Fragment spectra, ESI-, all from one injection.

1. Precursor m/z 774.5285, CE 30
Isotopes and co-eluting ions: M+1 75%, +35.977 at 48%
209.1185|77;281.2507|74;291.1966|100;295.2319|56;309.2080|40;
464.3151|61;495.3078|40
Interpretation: Unknown. Observed at 6.8 min.

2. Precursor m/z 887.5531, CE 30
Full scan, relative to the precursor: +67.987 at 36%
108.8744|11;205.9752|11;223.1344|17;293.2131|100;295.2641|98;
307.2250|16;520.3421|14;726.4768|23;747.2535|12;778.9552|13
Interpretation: Unassigned. Observed at 6.8 min.

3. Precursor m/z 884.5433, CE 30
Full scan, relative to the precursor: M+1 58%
168.0441|4;203.1799|3;224.0700|4 <C7H15NO5P->;257.2276|16 <C19H29->;301.2172|100 <C20H29O2->;
301.2610|3;302.2201|8;526.2945|7 <C27H45NO7P->;810.5072|10 <C47H73NO8P- loss of C3H6O2>
Interpretation: Level 3: PC 20:5_20:5 | C48H76NO8P | [M+CH3COO]-. Observed at 6.8 min.

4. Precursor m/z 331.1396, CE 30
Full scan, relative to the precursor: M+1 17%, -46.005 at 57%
59.0139|100 <C2H3O2->;87.0090|19 <C3H3O3->;105.1395|8;113.0605|10 <C6H9O2->;118.1479|8;
271.1168|18
Interpretation: Ion formula C15H23O8-; adduct and structure open. Observed at 6.8 min.

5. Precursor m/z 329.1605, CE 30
59.0137|100 <C2H3O2->;87.0087|40 <C3H3O3->;99.0445|21 <C5H7O2->;143.8228|18;329.1612|71 <C16H25O7- precursor>
Interpretation: Ion formula C16H25O7-; adduct and structure open. Observed at 6.8 min.

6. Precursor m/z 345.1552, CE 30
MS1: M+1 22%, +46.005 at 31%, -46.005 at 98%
57.0348|14 <C3H5O->;59.0137|100 <C2H3O2->;73.0293|23 <C3H5O2->;87.0089|15 <C3H3O3->;105.9348|13;
113.0609|15 <C6H9O2->;185.8743|15;345.1578|41 <C16H25O8- precursor>
Interpretation: Ion formula C16H25O8-; adduct and structure open. Observed at 6.8 min.

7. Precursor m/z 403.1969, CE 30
52.9929|17;59.0140|100 <C2H3O2->;64.9417|17;87.0091|26 <C3H3O3->;97.0656|24 <C6H9O->;
97.8957|17;113.0613|30 <C6H9O2->
Interpretation: Ion formula C19H31O9-; adduct and structure open. Observed at 6.8 min.

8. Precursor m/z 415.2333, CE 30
59.0138|100 <C2H3O2->;69.0005|18;87.0085|24 <C3H3O3->;204.8557|16;283.0395|17
Interpretation: Ion formula C21H35O8-; adduct and structure open. Observed at 6.8 min.

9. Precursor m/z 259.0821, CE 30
59.0138|49 <C2H3O2->;73.0295|24 <C3H5O2- loss of C8H10O5>;87.0086|100 <C3H3O3- loss of C8H12O4>;99.0450|23 <C5H7O2- loss of C6H8O5>;143.0720|15 <C7H11O3- loss of C4H4O4>;
173.8008|13;232.2653|16;259.0826|42 <C11H15O7- precursor>
Interpretation: Ion formula C11H15O7-; adduct and structure open. Observed at 6.8 min.

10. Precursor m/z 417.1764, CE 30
57.0348|10 <C3H5O->;59.0138|100 <C2H3O2->;82.9776|11;87.0091|17 <C3H3O3->;99.0455|15 <C5H7O2->;
118.1125|10;301.1968|11
Interpretation: Ion formula C19H29O10-; adduct and structure open. Observed at 6.8 min.

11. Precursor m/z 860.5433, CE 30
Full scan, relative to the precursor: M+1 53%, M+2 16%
168.0431|5 <C4H11NO4P->;224.0693|3;257.2273|12 <C19H29->;277.2172|100 <C18H29O2->;278.2205|5;
301.2172|61 <C20H29O2->;302.2210|3;502.2953|6 <C25H45NO7P->;786.5080|19 <C45H73NO8P- loss of C3H6O2>
Interpretation: phosphatidylcholine; PC 18:3_20:5; C46H76NO8P; [M+CH3COO]-. Chain lengths come from the fragments; sn-positions and double-bond positions are open. Observed at 6.9 min.

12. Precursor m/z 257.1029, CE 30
59.0137|59 <C2H3O2- loss of C10H14O4>;87.0088|69 <C3H3O3- loss of C9H14O3>;110.1274|41;110.8987|43;115.1514|48;
125.0617|36 <C7H9O2- loss of C5H8O4>;153.0924|99 <C9H13O2- loss of C3H4O4>;213.1142|49;257.1038|100 <C12H17O6- precursor>
Interpretation: Ion formula C12H17O6-; adduct and structure open. Observed at 6.9 min.

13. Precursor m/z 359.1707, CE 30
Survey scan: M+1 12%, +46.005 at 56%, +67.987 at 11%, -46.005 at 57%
59.0139|100 <C2H3O2->;87.0085|18 <C3H3O3->;96.9439|11;113.0605|13 <C6H9O2->;200.7753|12
Interpretation: Tentative composition C17H27O8-. Observed at 6.9 min.

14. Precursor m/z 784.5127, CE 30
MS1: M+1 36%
227.2012|38 <C14H27O2->;269.2483|9 <C17H33O2->;275.2012|100 <C18H27O2->;303.2324|11 <C20H31O2->;710.4781|22 <C39H69NO8P- loss of C3H6O2>
Interpretation: PC 14:0_18:4, C40H72NO8P, [M+CH3COO]-; phosphatidylcholine by its class-specific fragments. Chain lengths come from the fragments; sn-positions and double-bond positions are open. Observed at 6.9 min.

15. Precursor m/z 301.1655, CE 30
59.0138|100 <C2H3O2->;87.0087|21 <C3H3O3->;121.0296|19 <C7H5O2- loss of C8H20O4>;263.1245|15;301.1681|30 <C15H25O6- precursor>
Interpretation: Ion formula C15H25O6-; adduct and structure open. Observed at 6.9 min.

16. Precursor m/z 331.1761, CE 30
52.9406|8;59.0138|100 <C2H3O2->;84.8647|7;87.0086|11 <C3H3O3->;143.0715|8 <C7H11O3- loss of C9H16O4>;
185.8457|6;190.9897|6;271.1197|14;331.1790|15 <C16H27O7- precursor>
Interpretation: Ion formula C16H27O7-; adduct and structure open. Observed at 6.9 min.

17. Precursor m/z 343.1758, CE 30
59.0138|100 <C2H3O2->;73.0293|29 <C3H5O2->;87.0089|33 <C3H3O3->;90.8940|19;161.1893|22
Interpretation: Ion formula C17H27O7-; adduct and structure open. Observed at 6.9 min.

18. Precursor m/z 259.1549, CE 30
57.0347|19 <C3H5O->;59.0139|64 <C2H3O2->;73.0297|15 <C3H5O2- loss of C10H18O3>;75.1070|13;87.0085|100 <C3H3O3- loss of C10H20O2>;
90.0871|12;99.0462|16;111.0819|14 <C7H11O- loss of C6H12O4>;143.0717|18 <C7H11O3- loss of C6H12O2>;259.1554|46 <C13H23O5- precursor>
Interpretation: Ion formula C13H23O5-; adduct and structure open. Observed at 6.9 min.

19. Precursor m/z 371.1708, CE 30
59.0139|100 <C2H3O2->;79.0225|25;87.0083|39 <C3H3O3->;99.0450|33 <C5H7O2->;143.0726|30;
178.8170|30;353.2661|30
Interpretation: Ion formula C18H27O8-; adduct and structure open. Observed at 6.9 min.

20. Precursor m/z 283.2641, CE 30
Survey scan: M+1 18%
57.0346|1 <C3H5O->;59.0138|1 <C2H3O2->;83.0499|1 <C5H7O->;99.0450|1 <C5H7O2- loss of C13H28>;283.2642|100 <C18H35O2- precursor>
Interpretation: Ion formula C18H35O2-; adduct and structure open. Possibly formed in the source. Observed at 6.9 min.

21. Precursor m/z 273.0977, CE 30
59.0138|100 <C2H3O2->;87.0088|44 <C3H3O3- loss of C9H14O4>;87.0453|21 <C4H7O2- loss of C8H10O5>;99.0449|27 <C5H7O2- loss of C7H10O5>;99.9763|20;
113.0601|26 <C6H9O2- loss of C6H8O5>;169.0868|20 <C9H13O3- loss of C3H4O4>;213.0778|84 <C10H13O5- loss of C2H4O2>;269.2707|21;273.0978|72 <C12H17O7- precursor>
Interpretation: Ion formula C12H17O7-; adduct and structure open. Observed at 6.9 min.

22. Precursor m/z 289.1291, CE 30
59.0138|100 <C2H3O2->;85.9470|9;97.0656|8 <C6H9O- loss of C7H12O6>;118.9339|9;228.9768|11;
289.1299|21 <C13H21O7- precursor>
Interpretation: Ion formula C13H21O7-; adduct and structure open. Observed at 6.9 min.

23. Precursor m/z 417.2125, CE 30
59.0137|100 <C2H3O2->;87.0089|12 <C3H3O3->;99.0450|12 <C5H7O2->;346.1782|10
Interpretation: Ion formula C20H33O9-; adduct and structure open. Observed at 6.9 min.

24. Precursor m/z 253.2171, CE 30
52.9896|9;54.0442|10;86.9152|9;161.9749|9;209.1551|46 <C13H21O2- loss of C3H8>;
253.2170|100 <C16H29O2- precursor>
Interpretation: Ion formula C16H29O2-; adduct and structure open. Observed at 6.9 min.

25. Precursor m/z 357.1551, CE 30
59.0139|100 <C2H3O2->;87.0087|71 <C3H3O3->;94.1126|27;111.0809|30 <C7H11O->;143.0714|39 <C7H11O3->;
149.8252|29;337.1501|24
Interpretation: Ion formula C17H25O8-; adduct and structure open. Observed at 6.9 min.

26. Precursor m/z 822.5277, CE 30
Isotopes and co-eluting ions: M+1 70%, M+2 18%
130.1428|12;186.1902|12;239.2020|100 <C15H27O2->;253.2174|26 <C16H29O2->;287.2040|49;
301.2162|71;649.6750|13;748.4946|35;822.5278|16 <C45H77NO10P- precursor>
Interpretation: [M+CH3COO]- of PC 15:1_20:5, C43H74NO8P (rule-based lipid annotation). Observed at 6.9 min.

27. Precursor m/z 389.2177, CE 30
56.0534|6;59.0138|100 <C2H3O2->;75.0095|6 <C2H3O3->;87.0083|10 <C3H3O3->
Interpretation: Ion formula C19H33O8-; adduct and structure open. Observed at 6.9 min.

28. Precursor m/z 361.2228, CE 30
59.0139|100 <C2H3O2->;64.9511|24;73.0295|25 <C3H5O2->;99.0454|27 <C5H7O2->;113.0605|27 <C6H9O2->;
202.0546|20
Interpretation: Ion formula C18H33O7-; adduct and structure open. Observed at 6.9 min.

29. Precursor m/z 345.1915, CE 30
59.0138|100 <C2H3O2->;87.0087|35 <C3H3O3->;99.0453|21 <C5H7O2->;113.0607|20 <C6H9O2->;143.0713|19 <C7H11O3->;
222.1114|14;312.9512|14
Interpretation: Ion formula C17H29O7-; adduct and structure open. Observed at 6.9 min.

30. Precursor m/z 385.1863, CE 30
59.0140|100 <C2H3O2->;113.0613|50 <C6H9O2->;169.8686|37
Interpretation: Ion formula C19H29O8-; adduct and structure open. Observed at 6.9 min.

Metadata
Species: Caenorhabditis elegans
Acquired on: Thermo Orbitrap ID-X Tribrid
This injection: method: negative mode lipidomics, C18; medium: NGM plates with OP50, 51 mM NaCl; time: day 1 adult; genotype: osm-8(dr170) ptr-23(dr180) double mutant; material: whole worms (day 1 adults); chromatography: Reversed phase; Thermo Accucore Vanquish C18+ UHPLC (100 x 2.1mm, 1.5um)
Title: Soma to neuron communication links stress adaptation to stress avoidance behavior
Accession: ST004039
